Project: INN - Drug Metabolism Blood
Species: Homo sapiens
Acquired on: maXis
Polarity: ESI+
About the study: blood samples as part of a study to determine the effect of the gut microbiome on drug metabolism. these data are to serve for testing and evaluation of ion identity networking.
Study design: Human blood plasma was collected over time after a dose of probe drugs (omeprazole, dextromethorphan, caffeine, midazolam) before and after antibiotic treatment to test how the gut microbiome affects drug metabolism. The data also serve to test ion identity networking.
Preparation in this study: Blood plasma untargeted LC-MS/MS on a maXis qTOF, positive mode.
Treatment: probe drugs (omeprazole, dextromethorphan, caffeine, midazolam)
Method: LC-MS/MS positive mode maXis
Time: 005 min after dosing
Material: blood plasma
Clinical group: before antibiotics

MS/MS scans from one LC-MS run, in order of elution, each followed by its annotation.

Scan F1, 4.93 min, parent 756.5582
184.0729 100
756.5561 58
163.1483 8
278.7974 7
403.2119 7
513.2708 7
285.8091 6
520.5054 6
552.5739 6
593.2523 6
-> Lipid: PC 34:3 (C42H78NO8P, [M+H]+).
Annotated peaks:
- 163.1483: C12H19+
- 184.0729: C5H15NO4P+
- 552.5739: C36H74NO2+
- 756.5561: C42H79NO8P+ precursor

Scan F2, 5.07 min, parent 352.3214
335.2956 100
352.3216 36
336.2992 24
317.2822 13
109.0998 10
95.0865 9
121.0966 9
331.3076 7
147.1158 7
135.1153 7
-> Tentative composition C22H42NO2+.
Annotated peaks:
- 95.0865: C7H11+
- 109.0998: C8H13+
- 135.1153: C10H15+
- 147.1158: C11H15+
- 317.2822: C22H37O+ (H2O + NH3 lost)
- 335.2956: C22H39O2+ (NH3 lost)
- 352.3216: C22H42NO2+ precursor

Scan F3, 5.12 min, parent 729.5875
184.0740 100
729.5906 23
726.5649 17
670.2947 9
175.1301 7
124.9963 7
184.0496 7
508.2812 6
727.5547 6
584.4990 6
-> SM 36:2;O2, C41H81N2O6P, [M+H]+; sphingomyelin by its class-specific fragments. Only the total of carbons and double bonds is known.

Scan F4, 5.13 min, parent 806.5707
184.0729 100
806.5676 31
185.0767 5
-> [M+H]+ of PC 38:6, C46H80NO8P (rule-based lipid annotation). Sum composition; the individual chains are not resolved.
Annotated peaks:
- 184.0729: C5H15NO4P+
- 806.5676: C46H81NO8P+ precursor

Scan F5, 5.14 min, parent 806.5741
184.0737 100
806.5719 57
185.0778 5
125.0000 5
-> Level 3: PC 38:6 | C46H80NO8P | [M+H]+.
Annotated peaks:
- 125.0000: C2H6O4P+
- 806.5719: C46H81NO8P+ precursor

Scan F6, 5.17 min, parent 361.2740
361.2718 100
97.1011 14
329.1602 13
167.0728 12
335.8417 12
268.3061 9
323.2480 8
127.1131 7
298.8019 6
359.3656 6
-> Unknown.

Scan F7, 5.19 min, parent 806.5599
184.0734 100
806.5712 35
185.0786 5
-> C46H81NO8P+; most likely C46H80NO8P as [M+H]+. No structure assigned.
Annotated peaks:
- 184.0734: C5H15NO4P+
- 806.5712: C46H81NO8P+ precursor

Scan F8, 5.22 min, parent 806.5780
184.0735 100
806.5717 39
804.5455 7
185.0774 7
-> C46H81NO8P+; most likely C46H80NO8P as [M+H]+. No structure assigned.

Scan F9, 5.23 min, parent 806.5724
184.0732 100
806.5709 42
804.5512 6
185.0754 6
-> Fragments are those of a phosphatidylcholine. Mass fits PC 38:6, C46H80NO8P, as [M+H]+.
Annotated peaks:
- 184.0732: C5H15NO4P+
- 806.5709: C46H81NO8P+ precursor

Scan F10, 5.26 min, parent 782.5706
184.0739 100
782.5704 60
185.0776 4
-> C44H81NO8P+; most likely C44H80NO8P as [M+H]+. No structure assigned. Class: Glycerophospholipids.

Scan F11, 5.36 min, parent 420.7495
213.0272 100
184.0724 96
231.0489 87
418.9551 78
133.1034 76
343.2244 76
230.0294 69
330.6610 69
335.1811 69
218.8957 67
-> Unknown.

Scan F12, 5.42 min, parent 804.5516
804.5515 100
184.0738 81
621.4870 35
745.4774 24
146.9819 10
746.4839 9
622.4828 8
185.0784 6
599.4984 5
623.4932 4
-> Ion formula C44H80NNaO8P+; adduct and structure open. Class: Glycerophospholipids.
Annotated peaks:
- 146.9819: C2H5NaO4P+
- 745.4774: C41H71NaO8P+ (C3H9N lost)
- 804.5515: C44H80NNaO8P+ precursor

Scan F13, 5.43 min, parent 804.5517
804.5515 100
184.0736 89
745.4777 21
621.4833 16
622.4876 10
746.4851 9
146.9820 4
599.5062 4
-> Ion formula C44H80NNaO8P+; adduct and structure open.
Annotated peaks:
- 146.9820: C2H5NaO4P+
- 745.4777: C41H71NaO8P+ (C3H9N lost)
- 804.5515: C44H80NNaO8P+ precursor

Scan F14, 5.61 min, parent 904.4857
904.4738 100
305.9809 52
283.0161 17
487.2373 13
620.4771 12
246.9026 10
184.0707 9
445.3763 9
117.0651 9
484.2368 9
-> Unassigned.

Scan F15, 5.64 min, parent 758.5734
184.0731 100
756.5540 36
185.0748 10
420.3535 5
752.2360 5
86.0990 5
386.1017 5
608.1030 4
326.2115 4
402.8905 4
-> Fragments are those of a phosphatidylcholine. Mass fits PC 34:2, C42H80NO8P, as [M+H]+.
Annotated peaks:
- 184.0731: C5H15NO4P+

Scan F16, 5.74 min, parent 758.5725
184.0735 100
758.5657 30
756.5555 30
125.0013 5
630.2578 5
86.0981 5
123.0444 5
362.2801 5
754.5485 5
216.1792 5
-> [M+H]+ of PC 34:2, C42H80NO8P (rule-based lipid annotation).
Annotated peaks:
- 86.0981: C5H12N+
- 123.0444: C7H7O2+
- 125.0013: C2H6O4P+
- 184.0735: C5H15NO4P+
- 758.5657: C42H81NO8P+ precursor

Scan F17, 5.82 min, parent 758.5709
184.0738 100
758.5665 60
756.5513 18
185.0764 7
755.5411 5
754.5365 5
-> Level 3: PC 34:2 | C42H80NO8P | [M+H]+. Only the total of carbons and double bonds is known.

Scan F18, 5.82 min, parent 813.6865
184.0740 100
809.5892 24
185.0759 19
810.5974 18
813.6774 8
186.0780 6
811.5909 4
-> sphingomyelin; SM 42:2;O2; C47H93N2O6P; [M+H]+.

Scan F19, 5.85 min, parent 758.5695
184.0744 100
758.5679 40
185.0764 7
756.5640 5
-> Level 3: PC 34:2 | C42H80NO8P | [M+H]+. Only the total of carbons and double bonds is known.

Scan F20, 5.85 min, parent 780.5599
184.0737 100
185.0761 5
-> Ion formula C42H80NNaO8P+; adduct and structure open. Another ion of the same compound would help confirm this.

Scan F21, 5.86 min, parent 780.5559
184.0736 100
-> Ion formula C42H80NNaO8P+; adduct and structure open. Class: Glycerophospholipids. Another ion of the same compound would help confirm this.

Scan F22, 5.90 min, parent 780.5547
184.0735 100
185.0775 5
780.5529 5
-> Ion formula C42H80NNaO8P+; adduct and structure open. Another ion of the same compound would help confirm this.

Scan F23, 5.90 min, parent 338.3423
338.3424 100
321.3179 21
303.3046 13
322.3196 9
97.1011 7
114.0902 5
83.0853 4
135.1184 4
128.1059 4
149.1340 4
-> Ion formula C22H44NO+; adduct and structure open. May be an in-source fragment.
Annotated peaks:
- 83.0853: C6H11+
- 97.1011: C7H13+
- 114.0902: C6H12NO+
- 128.1059: C7H14NO+
- 135.1184: C10H15+
- 149.1340: C11H17+ (C11H27NO lost)
- 303.3046: C22H39+ (H2O + NH3 lost)
- 321.3179: C22H41O+ (NH3 lost)
- 338.3424: C22H44NO+ precursor

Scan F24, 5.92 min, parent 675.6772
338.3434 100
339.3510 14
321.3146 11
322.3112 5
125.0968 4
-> Ion formula C44H87N2O2+; adduct and structure open.
Annotated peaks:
- 125.0968: C8H13O+
- 321.3146: C22H41O+
- 322.3112: C21H40NO+
- 338.3434: C22H44NO+

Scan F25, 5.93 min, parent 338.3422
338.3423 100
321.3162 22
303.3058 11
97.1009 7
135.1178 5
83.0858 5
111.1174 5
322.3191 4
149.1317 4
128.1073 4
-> Ion formula C22H44NO+; adduct and structure open. May be an in-source fragment.
Annotated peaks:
- 83.0858: C6H11+
- 97.1009: C7H13+
- 111.1174: C8H15+
- 128.1073: C7H14NO+
- 135.1178: C10H15+
- 149.1317: C11H17+ (C11H27NO lost)
- 303.3058: C22H39+ (H2O + NH3 lost)
- 321.3162: C22H41O+ (NH3 lost)
- 338.3423: C22H44NO+ precursor

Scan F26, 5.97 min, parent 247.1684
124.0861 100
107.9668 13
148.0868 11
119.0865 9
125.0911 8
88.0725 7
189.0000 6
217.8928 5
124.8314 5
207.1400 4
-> Ion formula C12H19N6+; adduct and structure open.
Annotated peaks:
- 124.0861: C6H10N3+ (C6H9N3 lost)
- 148.0868: C8H10N3+ (C4H9N3 lost)

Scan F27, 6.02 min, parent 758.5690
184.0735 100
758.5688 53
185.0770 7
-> C42H81NO8P+; most likely C42H80NO8P as [M+H]+. No structure assigned.
Annotated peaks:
- 184.0735: C5H15NO4P+
- 758.5688: C42H81NO8P+ precursor

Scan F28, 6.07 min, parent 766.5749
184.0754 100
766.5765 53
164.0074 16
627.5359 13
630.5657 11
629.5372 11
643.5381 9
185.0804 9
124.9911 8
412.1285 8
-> [M+H]+ of PC O-36:5, C44H80NO7P (rule-based lipid annotation).
Annotated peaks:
- 627.5359: C41H71O4+ (C3H10NO3P lost)
- 766.5765: C44H81NO7P+ precursor

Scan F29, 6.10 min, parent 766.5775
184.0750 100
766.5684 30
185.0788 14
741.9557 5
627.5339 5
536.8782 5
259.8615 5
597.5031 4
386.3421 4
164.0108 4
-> Level 3: PC O-36:5 | C44H80NO7P | [M+H]+.
Annotated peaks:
- 164.0108: C4H7NO4P+
- 386.3421: C26H44NO+
- 766.5684: C44H81NO7P+ precursor

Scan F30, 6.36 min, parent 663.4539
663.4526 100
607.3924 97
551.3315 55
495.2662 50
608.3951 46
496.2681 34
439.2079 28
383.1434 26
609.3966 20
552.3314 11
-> [M+H]+ of C42H63O4P. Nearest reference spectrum Tris(2,4-di-tert-butylphenyl)phosphate, CC(C)(C)c1ccc(OP(=O)(Oc2ccc(C(C)(C)C)cc2C(C)(C)C)Oc2ccc(C(C)(C)C)cc2C(C)(C)C)c(C(C)(C)C)c1; the fit is partial, so an isomer is as likely.
Annotated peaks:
- 383.1434: C22H24O4P+
- 439.2079: C26H32O4P+
- 495.2662: C30H40O4P+ (C12H24 lost)
- 551.3315: C34H48O4P+ (C8H16 lost)
- 607.3924: C38H56O4P+ (C4H8 lost)
- 663.4526: C42H64O4P+ precursor

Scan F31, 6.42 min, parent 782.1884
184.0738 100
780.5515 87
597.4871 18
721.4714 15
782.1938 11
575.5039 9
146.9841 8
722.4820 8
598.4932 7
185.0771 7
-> Unknown.

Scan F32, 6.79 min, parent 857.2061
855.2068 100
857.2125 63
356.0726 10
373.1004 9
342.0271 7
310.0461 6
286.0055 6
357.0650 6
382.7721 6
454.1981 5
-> No annotation.

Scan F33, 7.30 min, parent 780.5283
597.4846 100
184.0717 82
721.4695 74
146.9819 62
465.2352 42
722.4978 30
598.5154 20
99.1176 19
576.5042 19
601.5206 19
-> No annotation.

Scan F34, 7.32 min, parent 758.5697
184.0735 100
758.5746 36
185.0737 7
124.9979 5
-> PC 34:2, C42H80NO8P, [M+H]+; phosphatidylcholine by its class-specific fragments.
Annotated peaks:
- 184.0735: C5H15NO4P+
- 758.5746: C42H81NO8P+ precursor

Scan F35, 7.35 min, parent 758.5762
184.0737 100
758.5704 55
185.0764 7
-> C42H81NO8P+; most likely C42H80NO8P as [M+H]+. No structure assigned.

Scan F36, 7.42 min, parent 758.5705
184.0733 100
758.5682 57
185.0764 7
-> [M+H]+ of PC 34:2, C42H80NO8P (rule-based lipid annotation).
Annotated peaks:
- 184.0733: C5H15NO4P+
- 758.5682: C42H81NO8P+ precursor

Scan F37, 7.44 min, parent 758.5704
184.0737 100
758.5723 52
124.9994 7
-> PC 34:2, C42H80NO8P, [M+H]+; phosphatidylcholine by its class-specific fragments. Sum composition; the individual chains are not resolved.
Annotated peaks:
- 124.9994: C2H6O4P+

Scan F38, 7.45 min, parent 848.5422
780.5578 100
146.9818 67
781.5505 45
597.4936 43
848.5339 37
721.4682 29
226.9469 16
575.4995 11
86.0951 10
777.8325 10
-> Unknown.

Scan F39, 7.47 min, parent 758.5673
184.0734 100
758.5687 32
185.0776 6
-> Fragments are those of a phosphatidylcholine. Mass fits PC 34:2, C42H80NO8P, as [M+H]+.
Annotated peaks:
- 184.0734: C5H15NO4P+
- 758.5687: C42H81NO8P+ precursor
